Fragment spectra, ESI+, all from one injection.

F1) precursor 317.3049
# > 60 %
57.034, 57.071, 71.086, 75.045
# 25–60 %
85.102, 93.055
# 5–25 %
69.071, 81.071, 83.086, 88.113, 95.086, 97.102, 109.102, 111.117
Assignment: C19H40O3, [M+H]+: MG O-16:0 or an isomer (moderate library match). Eluted at 42.3 min.
Assigned peaks: 57.034 = C3H5O+; 57.071 = C4H9+; 69.071 = C5H9+; 71.086 = C5H11+; 75.045 = C3H7O2+; 85.102 = C6H13+; 93.055 = C3H9O3+; 97.102 = C7H13+

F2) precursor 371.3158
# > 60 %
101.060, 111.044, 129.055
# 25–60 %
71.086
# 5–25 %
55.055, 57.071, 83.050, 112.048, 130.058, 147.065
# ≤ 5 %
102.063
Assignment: Putatively Di(2-ethylhexyl) adipate (C22H42O4, [M+H]+): O=C(CCCCC(=O)OCC(CC)CCCC)OCC(CC)CCCC. Eluted at 44.3 min.
Assigned peaks: 55.055 = C4H7+; 57.071 = C4H9+ (piece *CCCC); 71.086 = C5H11+; 83.050 = C5H7O+; 101.060 = C5H9O2+; 111.044 = C6H7O2+; 129.055 = C6H9O3+; 147.065 = C6H11O4+

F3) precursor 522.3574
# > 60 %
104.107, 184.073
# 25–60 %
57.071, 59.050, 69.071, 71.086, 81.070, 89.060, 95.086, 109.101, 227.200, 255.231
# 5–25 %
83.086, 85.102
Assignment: LPC 18:1, C26H52NO7P, [M+H]+; lysophosphatidylcholine by its class-specific fragments. Eluted at 36.3 min.
Assigned peaks: 57.071 = C4H9+; 59.050 = C3H7O+; 69.071 = C5H9+; 71.086 = C5H11+; 81.070 = C6H9+; 83.086 = C6H11+; 85.102 = C6H13+; 95.086 = C7H11+; 104.107 = C5H14NO+; 109.101 = C8H13+; 184.073 = C5H15NO4P+

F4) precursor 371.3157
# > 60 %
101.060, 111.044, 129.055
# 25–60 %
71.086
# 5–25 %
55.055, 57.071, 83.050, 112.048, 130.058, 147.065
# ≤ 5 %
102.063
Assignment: Level 2: Di(2-ethylhexyl) adipate | C22H42O4 | [M+H]+ | CCCCC(CC)COC(=O)CCCCC(=O)OCC(CC)CCCC. Eluted at 43.6 min.
Assigned peaks: 55.055 = C4H7+; 57.071 = C4H9+ (piece *CCCC); 71.086 = C5H11+; 83.050 = C5H7O+; 101.060 = C5H9O2+; 111.044 = C6H7O2+; 129.055 = C6H9O3+; 147.065 = C6H11O4+

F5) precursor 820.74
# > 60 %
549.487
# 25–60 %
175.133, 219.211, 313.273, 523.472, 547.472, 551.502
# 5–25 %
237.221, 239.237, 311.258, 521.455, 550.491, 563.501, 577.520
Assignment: Level 3: TG 48:2 | C51H94O6 | [M+NH4]+. Eluted at 34.3 min.
Assigned peaks: 175.133 = C9H19O3+; 239.237 = C16H31O+; 577.520 = C37H69O4+

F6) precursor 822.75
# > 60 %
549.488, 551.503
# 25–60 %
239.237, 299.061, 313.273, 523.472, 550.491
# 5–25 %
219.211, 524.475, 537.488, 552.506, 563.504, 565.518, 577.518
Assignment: Level 3: TG 48:1 | C51H96O6 | [M+NH4]+. Eluted at 36.7 min.
Assigned peaks: 219.211 = C16H27+; 537.488 = C34H65O4+; 563.504 = C36H67O4+

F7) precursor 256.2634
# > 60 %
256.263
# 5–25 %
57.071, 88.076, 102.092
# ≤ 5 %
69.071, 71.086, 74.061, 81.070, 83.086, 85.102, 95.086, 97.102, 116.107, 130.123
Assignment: Palmitamide, C16H33NO, [M+H]+, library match (level 2). SMILES CCCCCCCCCCCCCCCC(N)=O Chain isomers are possible. Eluted at 37.2 min.
Assigned peaks: 57.071 = C4H9+; 69.071 = C5H9+; 71.086 = C5H11+; 74.061 = C3H8NO+; 81.070 = C6H9+; 83.086 = C6H11+; 85.102 = C6H13+; 88.076 = C4H10NO+; 95.086 = C7H11+; 97.102 = C7H13+; 102.092 = C5H12NO+; 116.107 = C6H14NO+; 130.123 = C7H16NO+; 256.263 = C16H34NO+ precursor

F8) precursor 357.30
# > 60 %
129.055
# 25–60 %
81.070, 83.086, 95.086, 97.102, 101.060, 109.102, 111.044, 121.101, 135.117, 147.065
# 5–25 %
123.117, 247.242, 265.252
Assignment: Ion C21H41O4+; neutral C21H40O4, RDBE 2; structure open. Eluted at 41.1 min.
Assigned peaks: 81.070 = C6H9+; 83.086 = C6H11+; 95.086 = C7H11+; 97.102 = C7H13+; 101.060 = C5H9O2+; 109.102 = C8H13+; 111.044 = C6H7O2+; 121.101 = C9H13+; 123.117 = C9H15+; 129.055 = C6H9O3+; 135.117 = C10H15+; 147.065 = C6H11O4+; 247.242 = C18H31+

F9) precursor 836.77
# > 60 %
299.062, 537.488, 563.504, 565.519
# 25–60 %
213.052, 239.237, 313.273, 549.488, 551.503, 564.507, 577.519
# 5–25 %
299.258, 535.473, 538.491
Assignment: triacylglycerol; TG 49:1; C52H98O6; [M+NH4]+. Eluted at 36.6 min.
Assigned peaks: 535.473 = C34H63O4+; 549.488 = C35H65O4+; 563.504 = C36H67O4+; 577.519 = C37H69O4+

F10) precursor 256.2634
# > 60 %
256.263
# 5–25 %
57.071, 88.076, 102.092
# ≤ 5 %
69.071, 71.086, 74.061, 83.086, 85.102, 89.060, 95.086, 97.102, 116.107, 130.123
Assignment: Palmitamide, C16H33NO, [M+H]+, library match (level 2). SMILES CCCCCCCCCCCCCCCC(N)=O In shorthand, FA 16:0 amide. The spectrum does not place double bonds or branches. Eluted at 37.5 min.
Assigned peaks: 57.071 = C4H9+; 69.071 = C5H9+; 71.086 = C5H11+; 74.061 = C3H8NO+; 83.086 = C6H11+; 85.102 = C6H13+; 88.076 = C4H10NO+; 95.086 = C7H11+; 97.102 = C7H13+; 102.092 = C5H12NO+; 116.107 = C6H14NO+; 130.123 = C7H16NO+; 256.263 = C16H34NO+ precursor

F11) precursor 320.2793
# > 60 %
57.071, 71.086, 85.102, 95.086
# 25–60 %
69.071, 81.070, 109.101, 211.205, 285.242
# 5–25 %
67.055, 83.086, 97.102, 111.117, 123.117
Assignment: Tentative: MG 14:0 (C17H34O4, [M+NH4]+). Eluted at 36.0 min.
Assigned peaks: 71.086 = C5H11+; 81.070 = C6H9+; 83.086 = C6H11+; 85.102 = C6H13+; 95.086 = C7H11+; 97.102 = C7H13+; 109.101 = C8H13+; 111.117 = C8H15+; 123.117 = C9H15+

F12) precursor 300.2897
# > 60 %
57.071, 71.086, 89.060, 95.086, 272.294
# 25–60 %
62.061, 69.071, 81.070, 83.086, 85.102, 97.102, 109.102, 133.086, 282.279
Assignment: Lipid: NAE 16:0 (C18H37NO2, [M+H]+). Eluted at 36.2 min.
Assigned peaks: 57.071 = C4H9+; 62.061 = C2H8NO+; 69.071 = C5H9+; 71.086 = C5H11+; 81.070 = C6H9+; 83.086 = C6H11+; 85.102 = C6H13+; 95.086 = C7H11+; 97.102 = C7H13+; 109.102 = C8H13+

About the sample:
Species: Theonella swinhoei
Acquired on: Q Exactive
Preparation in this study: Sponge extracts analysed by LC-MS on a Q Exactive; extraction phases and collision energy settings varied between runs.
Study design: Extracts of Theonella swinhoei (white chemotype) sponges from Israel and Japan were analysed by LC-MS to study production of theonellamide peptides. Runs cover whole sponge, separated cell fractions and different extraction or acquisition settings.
Data set: Theonella swinhoei (white chemotype)
